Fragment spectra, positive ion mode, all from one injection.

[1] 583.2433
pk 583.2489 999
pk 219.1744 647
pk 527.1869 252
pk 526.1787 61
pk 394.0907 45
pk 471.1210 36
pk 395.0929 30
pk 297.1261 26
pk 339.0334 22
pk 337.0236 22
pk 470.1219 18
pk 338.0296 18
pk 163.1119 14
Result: Unassigned. Retention 163 s.

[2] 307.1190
pk 307.1178 999 = C16H19O6+ (precursor)
pk 133.0645 776 = C9H9O+
pk 105.0694 177 = C8H9+
pk 111.0434 124 = C6H7O2+
pk 135.0824 87
pk 83.0497 87 = C5H7O+
pk 263.0213 49
pk 220.1767 48
pk 83.0841 46
pk 137.1289 44
pk 69.0432 31
pk 97.0257 30
pk 157.0522 28
pk 247.0037 24
pk 243.0999 23
pk 79.0562 22
pk 159.0847 19
pk 139.0394 18
Result: The ion is C16H19O6+. Confidence 0.96. Retention 168 s.

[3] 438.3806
pk 239.1483 999 = C10H23O6+
pk 421.3519 552 = C23H49O6+
pk 133.0849 299
pk 261.0338 138
pk 177.1098 136
pk 420.3892 105
pk 195.1173 95
pk 420.3625 70
pk 378.1314 66
pk 89.0576 48
pk 151.0945 21
Result: Likely formula C23H48O6 ([M+NH4]+, ion C23H52NO6+). Likely class: Organooxygen compounds. Confidence 0.96. Retention 179 s.
Structure candidates for C23H48O6 [M+NH4]+, most likely first: 0.20 2-[2-[2-[2-(2-tridecoxyethoxy)ethoxy]ethoxy]ethoxy]ethanol, CCCCCCCCCCCCCOCCOCCOCCOCCOCCO; 0.08 CCCCCCCCCCCC(C)OCCOCCOCCOCCOCCO (in silico); 0.03 CC(C)CC(C)CCCC(C)CCOCCOCCOCCOCCOCCO; 0.69 other

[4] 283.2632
pk 265.2509 999 = C18H33O+
pk 283.2618 674 = C18H35O2+ (precursor)
pk 247.2413 648 = C18H31+
pk 135.1163 355 = C10H15+
pk 167.1411 214
pk 153.1252 211
pk 149.1303 201
pk 163.1483 195
pk 95.0867 176
pk 195.1733 174 = C13H23O+
pk 83.0878 155
pk 114.9630 154
pk 139.1094 145
pk 55.0569 126
pk 125.0951 125 = C8H13O+
pk 102.9681 124
pk 71.0893 116
pk 213.1815 109
pk 57.0712 96
pk 171.0261 95
pk 81.0694 84 = C6H9+
pk 111.0812 79 = C7H11O+
pk 123.1174 76 = C9H15+
pk 181.1554 75
pk 93.0722 72
pk 115.0738 67
pk 121.0982 67
pk 111.1147 66
Result: The ion is C18H35O2+. Possibly formed in the source. Confidence 1.00. Retention 184 s.

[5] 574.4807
pk 557.4562 999 = C36H61O4+
pk 279.2315 244 = C18H31O2+
pk 277.2161 243 = C18H29O2+
pk 539.4464 219 = C36H59O3+
pk 521.4390 98
pk 279.1558 96
pk 149.0211 94
pk 515.3102 71
pk 473.3607 66 = C30H49O4+
pk 209.1521 62 = C13H21O2+
pk 295.2243 54
pk 251.1989 52 = C16H27O2+
pk 411.3094 52
pk 161.1342 46
pk 301.2089 44
pk 149.1324 42 = C11H17+
pk 302.2154 42
pk 359.2943 34
pk 519.2142 33
pk 291.2299 31
pk 437.3454 30
pk 205.0852 29
pk 121.1027 28
pk 175.1507 27
pk 135.1171 27
pk 331.2726 26
pk 556.4493 26
pk 556.4663 26
Result: The ion is C36H64NO4+. Confidence 0.99. Retention 221 s.

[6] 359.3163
pk 341.3045 999 = C21H41O3+
pk 267.2673 262 = C18H35O+
pk 359.3139 227 = C21H43O4+ (precursor)
pk 285.2774 91 = C18H37O2+
pk 342.0984 76
pk 123.1159 50 = C9H15+
pk 57.0742 46
pk 71.0878 43
pk 249.2543 41
pk 95.0874 39
pk 299.3147 33
pk 85.1018 33
pk 301.1416 29
pk 81.0690 27
pk 97.1020 27
pk 111.1162 26
pk 137.1334 24
pk 298.9522 24
pk 109.1010 23
Result: The ion is C21H43O4+. Likely class: Glycerolipids. Confidence 1.00. Retention 222 s.

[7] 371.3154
pk 129.0535 999 = C6H9O3+
pk 371.3155 633 = C22H43O4+ (precursor)
pk 259.1914 219 = C14H27O4+ (piece *OC(=O)CCCCC(=O)OCC(CC)CCCC)
pk 111.0428 196
pk 147.0633 193
pk 101.0605 149 = C5H9O2+
pk 356.2220 98
pk 241.1810 69 = C14H25O3+ (piece *C(=O)CCCCC(=O)OCC(CC)CCCC)
pk 355.0665 65
pk 59.0634 57
pk 57.0718 52
pk 55.0580 51
pk 83.0494 47 = C5H7O+
pk 71.0869 44
pk 267.0024 38
pk 354.3515 22
Result: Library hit: Di(2-ethylhexyl) adipate; C22H42O4; [M+H]+; CCCCC(CC)COC(=O)CCCCC(=O)OCC(CC)CCCC. Belongs to Fatty Acyls. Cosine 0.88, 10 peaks. Retention 223 s.

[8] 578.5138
pk 561.4870 999 = C36H65O4+
pk 578.5152 402 = C36H68NO4+ (precursor)
pk 543.4756 320 = C36H63O3+
pk 525.4676 120 = C36H61O2+
pk 281.2456 51 = C18H33O2+
pk 391.3563 44 = C26H47O2+
pk 301.1398 43
pk 279.2315 41 = C18H31O2+
pk 560.4803 40
pk 280.2373 38
pk 307.2637 36
pk 445.3760 32
pk 449.3647 29
pk 119.0861 28
pk 559.6644 27
pk 419.3907 26
pk 175.1475 25
pk 263.2345 25
pk 477.3835 24
pk 561.3766 24
pk 477.3958 22
pk 319.2660 21
pk 405.3673 20
pk 256.9403 20
Result: Likely formula C36H64O4 ([M+NH4]+, ion C36H68NO4+). Likely class: Fatty Acyls. Confidence 0.85. Retention 262 s.
Structure candidates for C36H64O4 [M+NH4]+, most likely first: 0.30 CCCCCCC1C=CC(CCCCCCCC(=O)O)C(C=CCCCCCCCC(=O)O)C1CCCCCC; 0.13 CCCCCC=CCC1C(CCCCCC)C=CC(CCCCCCCC(=O)O)C1CCCCCCCC(=O)O; 0.09 CCCCCC1C=CC(CCCCCCCCC(=O)O)C(C=CCCCCCCCCC(=O)O)C1CCCCC; 0.48 other

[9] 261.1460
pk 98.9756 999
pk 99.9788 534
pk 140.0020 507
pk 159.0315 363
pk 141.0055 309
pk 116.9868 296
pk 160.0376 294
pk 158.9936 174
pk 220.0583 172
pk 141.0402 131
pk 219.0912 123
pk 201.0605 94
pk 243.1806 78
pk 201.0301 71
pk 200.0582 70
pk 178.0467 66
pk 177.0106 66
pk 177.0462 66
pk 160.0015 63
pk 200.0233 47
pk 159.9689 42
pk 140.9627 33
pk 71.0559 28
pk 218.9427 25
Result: Unknown. Retention 301 s.

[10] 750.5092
pk 750.5062 999 = C40H74NNaO8P+ (precursor)
pk 691.4341 181 = C37H65NaO8P+
pk 567.4368 131
pk 545.4514 34
pk 748.1008 24
pk 184.0736 21
pk 146.9812 20 = C2H5NaO4P+
pk 697.5278 10
pk 638.4637 9
Result: Likely formula C40H74NO8P ([M+Na]+, ion C40H74NNaO8P+). Likely class: Glycerophospholipids. Confidence 0.98. Retention 313 s.

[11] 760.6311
pk 760.6330 999 = C42H87N3O6P+ (precursor)
pk 184.0726 338
pk 86.0975 78 = C5H12N+
pk 689.5605 45 = C38H78N2O6P+
pk 198.0868 41 = C8H12N3O3+
pk 185.0768 23
pk 700.5524 15
pk 638.4566 13
pk 71.0730 10
pk 517.4624 9
pk 700.4571 8
Result: The ion is C42H87N3O6P+. Confidence 0.95. Retention 313 s.

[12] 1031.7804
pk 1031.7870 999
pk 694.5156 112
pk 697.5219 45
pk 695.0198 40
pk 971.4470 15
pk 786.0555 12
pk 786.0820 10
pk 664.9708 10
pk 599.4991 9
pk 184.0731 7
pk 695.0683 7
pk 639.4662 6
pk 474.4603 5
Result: No confident match or formula. Retention 313 s.

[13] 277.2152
pk 235.1686 999 = C15H23O2+
pk 277.2162 455 = C18H29O2+ (precursor)
pk 179.1068 208 = C11H15O2+
pk 98.9754 45
pk 157.0187 45
pk 57.0727 42
pk 175.0367 34
Result: Likely formula C18H28O2 ([M+H]+, ion C18H29O2+). Confidence 0.97. Retention 319 s.

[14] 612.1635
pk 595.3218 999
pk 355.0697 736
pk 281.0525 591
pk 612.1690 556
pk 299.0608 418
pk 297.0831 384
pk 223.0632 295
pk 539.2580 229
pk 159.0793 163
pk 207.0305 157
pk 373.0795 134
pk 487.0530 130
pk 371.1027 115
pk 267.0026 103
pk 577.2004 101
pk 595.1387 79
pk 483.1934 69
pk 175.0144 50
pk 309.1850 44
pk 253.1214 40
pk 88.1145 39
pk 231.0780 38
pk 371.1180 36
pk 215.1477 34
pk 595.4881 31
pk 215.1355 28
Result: No annotation. Retention 320 s.

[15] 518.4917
pk 518.4922 999 = C34H64NO2+ (precursor)
pk 262.2532 776 = C18H32N+
pk 500.4849 147 = C34H62NO+
pk 250.2522 135 = C17H32N+
pk 280.2624 114 = C18H34NO+
pk 264.2702 44 = C18H34N+
pk 459.2486 20
pk 159.0677 19
pk 133.0999 18
Result: The ion is C34H64NO2+. Confidence 1.00. Retention 322 s.

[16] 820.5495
pk 820.5443 999 = C44H80NNaO9P+ (precursor)
pk 637.4810 110
pk 761.4695 100 = C41H71NaO9P+
pk 184.0720 13
pk 711.5431 11
pk 489.2369 10 = C25H39NaO6P+
pk 617.4550 10
pk 548.3075 8
Result: Likely formula C44H80NO9P ([M+Na]+, ion C44H80NNaO9P+). Likely class: Glycerophospholipids. Confidence 0.90. Retention 334 s.

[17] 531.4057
pk 531.4084 999 = C30H59O5S+ (precursor)
pk 345.2093 124 = C18H33O4S+
pk 105.0010 109 = C3H5O2S+
pk 291.1978 49 = C15H31O3S+
pk 273.1901 41 = C15H29O2S+
pk 71.0878 21
pk 513.4017 21
pk 169.1941 20 = C12H25+
pk 73.0310 18
pk 123.0102 18 = C3H7O3S+
pk 57.0717 17
pk 97.1040 13
pk 85.1026 12
pk 241.2153 10 = C15H29O2+
pk 111.1152 9
pk 125.1399 8
pk 489.2048 8
pk 167.1790 7 = C12H23+
pk 55.0574 6
pk 255.1794 6
Result: [M+H]+ of C30H58O5S; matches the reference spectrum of C(CC(=O)OCCCCCCCCCCCC)SCCC(=O)OCCCCCCC(O)CCCCC. Branching and double-bond position are not determined by this spectrum. Belongs to Carboxylic acids and derivatives. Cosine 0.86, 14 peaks. Retention 347 s.

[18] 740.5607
pk 740.5583 999 = C42H79NO7P+ (precursor)
pk 599.5040 235 = C39H67O4+
pk 184.0731 206 = C5H15NO4P+
pk 681.5051 33 = C39H72NO6P+•
pk 557.5103 17
pk 59.0624 7
Result: [M+H]+ of PC O-34:4, C42H78NO7P (rule-based lipid annotation). Retention 365 s.

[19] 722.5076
pk 722.5116 999 = C41H73NO7P+ (precursor)
pk 359.2586 416 = C23H35O3+
pk 364.2613 223
pk 184.0728 128 = C5H15NO4P+
pk 581.4922 72 = C39H65O3+
pk 185.0769 39
pk 704.5014 24 = C41H71NO6P+
pk 266.2841 23 = C18H36N+
pk 482.2641 20 = C25H41NO6P+
pk 438.2966 16
pk 267.2112 13
pk 186.0784 12
pk 131.0870 12
pk 361.2743 11
pk 159.1162 11
pk 362.2477 10
pk 279.2688 10
pk 119.0850 10
pk 201.1640 10
pk 185.1310 8
Result: The ion is C41H73NO7P+. Likely class: Glycerophospholipids. Confidence 1.00. Retention 380 s.

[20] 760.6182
pk 184.0729 999 = C5H15NO4P+
pk 185.0756 541
pk 186.0774 271
pk 758.1270 72
pk 124.9996 47 = C2H6O4P+
pk 86.0973 20
Result: Level 3: PC O-35:1 | C43H86NO7P | [M+H]+. Retention 386 s.

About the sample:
Species: Homo sapiens
Preparation in this study: Serum lipid extraction.
Sample: method: LC-QTOF positive mode; clinical group: secondary progressive multiple sclerosis; material: serum
Study: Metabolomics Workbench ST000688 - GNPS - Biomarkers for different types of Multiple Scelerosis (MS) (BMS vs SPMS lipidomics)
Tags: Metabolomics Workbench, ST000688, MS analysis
